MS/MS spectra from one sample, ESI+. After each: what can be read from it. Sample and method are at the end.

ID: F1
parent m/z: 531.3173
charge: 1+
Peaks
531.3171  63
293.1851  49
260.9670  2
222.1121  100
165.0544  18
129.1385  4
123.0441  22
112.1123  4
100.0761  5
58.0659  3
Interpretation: [M+H]+ of Kukoamine A (C28H42N4O6); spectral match. O=C(CCc1ccc(O)c(O)c1)NCCCNCCCCNCCCNC(=O)CCc1ccc(O)c(O)c1 Could also be Kukoamine B (NCCCN(CCCCNCCCNC(=O)CCc1ccc(O)c(O)c1)C(=O)CCc1ccc(O)c(O)c1). Observed at 1.7 min.
Peak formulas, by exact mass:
  531.3171 C28H43N4O6+ (precursor)
  222.1121 C12H16NO3+
  165.0544 C9H9O3+
  129.1385 C7H17N2+
  123.0441 C7H7O2+
  112.1123 C7H14N+
  100.0761 C5H10NO+
  58.0659 C3H8N+

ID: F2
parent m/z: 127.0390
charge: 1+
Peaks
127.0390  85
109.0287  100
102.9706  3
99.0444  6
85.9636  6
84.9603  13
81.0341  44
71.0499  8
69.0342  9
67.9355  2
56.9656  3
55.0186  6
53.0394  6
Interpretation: Composition C6H7O3+; not identified further. Confidence 1.00. Observed at 1.4 min.
Peak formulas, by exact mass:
  127.0390 C6H7O3+ (precursor)
  109.0287 C6H5O2+
  99.0444 C5H7O2+
  81.0341 C5H5O+
  71.0499 C4H7O+
  69.0342 C4H5O+
  55.0186 C3H3O+
  53.0394 C4H5+

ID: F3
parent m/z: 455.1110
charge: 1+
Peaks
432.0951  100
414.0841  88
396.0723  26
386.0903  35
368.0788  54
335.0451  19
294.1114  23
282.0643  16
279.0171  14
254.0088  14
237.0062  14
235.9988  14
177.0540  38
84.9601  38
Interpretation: No confident match or formula. Observed at 1.5 min.

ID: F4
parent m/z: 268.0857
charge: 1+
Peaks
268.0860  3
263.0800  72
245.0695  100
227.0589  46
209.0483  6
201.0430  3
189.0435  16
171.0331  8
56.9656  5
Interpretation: No annotation. Observed at 1.7 min.

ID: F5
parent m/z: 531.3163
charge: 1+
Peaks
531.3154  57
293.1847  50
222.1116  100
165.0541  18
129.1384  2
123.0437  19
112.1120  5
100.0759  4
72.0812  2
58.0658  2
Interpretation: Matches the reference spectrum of Kukoamine A. Formula C28H42N4O6, ion [M+H]+, structure O=C(CCc1ccc(O)c(O)c1)NCCCNCCCCNCCCNC(=O)CCc1ccc(O)c(O)c1. The spectrum does not separate it from Kukoamine B (NCCCN(CCCCNCCCNC(=O)CCc1ccc(O)c(O)c1)C(=O)CCc1ccc(O)c(O)c1). Observed at 1.6 min.
Peak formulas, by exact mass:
  531.3154 C28H43N4O6+ (precursor)
  222.1116 C10H14N4O2+•
  165.0541 C9H9O3+
  129.1384 C7H17N2+
  123.0437 C7H7O2+
  112.1120 C7H14N+
  100.0759 C5H10NO+
  72.0812 C4H10N+
  58.0658 C3H8N+

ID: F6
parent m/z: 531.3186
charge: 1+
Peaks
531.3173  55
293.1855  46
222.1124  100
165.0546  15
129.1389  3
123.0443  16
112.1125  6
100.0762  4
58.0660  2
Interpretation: C28H42N4O6, seen as [M+H]+. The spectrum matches Kukoamine A, O=C(CCc1ccc(O)c(O)c1)NCCCNCCCCNCCCNC(=O)CCc1ccc(O)c(O)c1 (MSI level 2). Could also be Kukoamine B (NCCCN(CCCCNCCCNC(=O)CCc1ccc(O)c(O)c1)C(=O)CCc1ccc(O)c(O)c1). Observed at 1.4 min.
Peak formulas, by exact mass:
  531.3173 C28H43N4O6+ (precursor)
  293.1855 C16H25N2O3+
  222.1124 C12H16NO3+
  165.0546 C9H9O3+
  129.1389 C7H17N2+
  123.0443 C7H7O2+
  112.1125 C7H14N+
  100.0762 C5H10NO+
  58.0660 C3H8N+

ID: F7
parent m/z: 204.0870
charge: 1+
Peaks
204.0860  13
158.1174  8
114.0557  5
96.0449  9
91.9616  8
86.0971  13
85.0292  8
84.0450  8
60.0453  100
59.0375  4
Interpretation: Composition C8H14NO5+; not identified further. Confidence 0.99. Observed at 1.4 min.
Candidates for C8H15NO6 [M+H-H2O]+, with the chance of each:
  N-Acetyl-glucopyranosylamine, CC(=O)NC1OC(CO)C(O)C(O)C1O 0.13
  not listed 0.87
Peak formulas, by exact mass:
  204.0860 C8H14NO5+ (precursor)
  114.0557 C5H8NO2+
  96.0449 C5H6NO+
  86.0971 C5H12N+
  85.0292 C4H5O2+
  84.0450 C4H6NO+
  60.0453 C2H6NO+

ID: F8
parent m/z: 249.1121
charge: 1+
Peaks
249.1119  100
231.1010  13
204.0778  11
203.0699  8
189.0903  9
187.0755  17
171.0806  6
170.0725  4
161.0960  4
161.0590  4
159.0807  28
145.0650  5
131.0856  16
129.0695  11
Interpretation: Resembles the [M+H-H2O]+ spectrum of 1-[3-hydroxy-2-(2-hydroxypropan-2-yl)-2,3-dihydro-1-benzofuran-5-yl]ethanone (CC(=O)c1ccc2c(c1)C(O)C(C(C)(C)O)O2, m/z 219.1016); the precursor differs by +CH2O. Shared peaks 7, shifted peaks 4. That gives C14H17O4+. Treat the relationship as a lead only. Observed at 1.8 min.
Peak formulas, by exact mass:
  249.1119 C14H17O4+ (precursor)
  231.1010 C14H15O3+
  204.0778 C12H12O3+•
  187.0755 C12H11O2+
  171.0806 C12H11O+
  161.0960 C11H13O+
  159.0807 C11H11O+
  145.0650 C10H9O+
  131.0856 C10H11+
  129.0695 C10H9+

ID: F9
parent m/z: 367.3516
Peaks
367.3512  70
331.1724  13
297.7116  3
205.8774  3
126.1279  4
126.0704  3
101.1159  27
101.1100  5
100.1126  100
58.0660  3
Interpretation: Not annotated. Observed at 1.8 min.

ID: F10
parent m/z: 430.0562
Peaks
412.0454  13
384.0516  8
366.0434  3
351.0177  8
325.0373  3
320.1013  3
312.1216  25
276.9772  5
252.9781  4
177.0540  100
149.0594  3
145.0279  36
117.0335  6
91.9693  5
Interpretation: Not annotated. Observed at 1.5 min.

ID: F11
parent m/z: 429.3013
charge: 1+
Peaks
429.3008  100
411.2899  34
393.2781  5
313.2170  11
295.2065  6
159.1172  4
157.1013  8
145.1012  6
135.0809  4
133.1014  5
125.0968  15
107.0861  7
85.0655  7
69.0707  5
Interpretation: Composition C27H41O4+; not identified further. Confidence 1.00. Observed at 1.8 min.
Peak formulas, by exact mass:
  429.3008 C27H41O4+ (precursor)
  411.2899 C27H39O3+
  393.2781 C27H37O2+
  313.2170 C21H29O2+
  295.2065 C21H27O+
  159.1172 C12H15+
  157.1013 C12H13+
  145.1012 C11H13+
  135.0809 C9H11O+
  133.1014 C10H13+
  125.0968 C8H13O+
  107.0861 C8H11+
  85.0655 C5H9O+
  69.0707 C5H9+

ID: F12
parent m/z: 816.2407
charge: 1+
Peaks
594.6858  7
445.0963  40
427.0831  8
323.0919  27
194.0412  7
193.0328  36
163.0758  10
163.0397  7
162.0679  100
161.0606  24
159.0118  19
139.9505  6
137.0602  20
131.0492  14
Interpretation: Unassigned. Observed at 1.8 min.

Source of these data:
Organism: Solanum tuberosum
Instrument: Orbitrap
Run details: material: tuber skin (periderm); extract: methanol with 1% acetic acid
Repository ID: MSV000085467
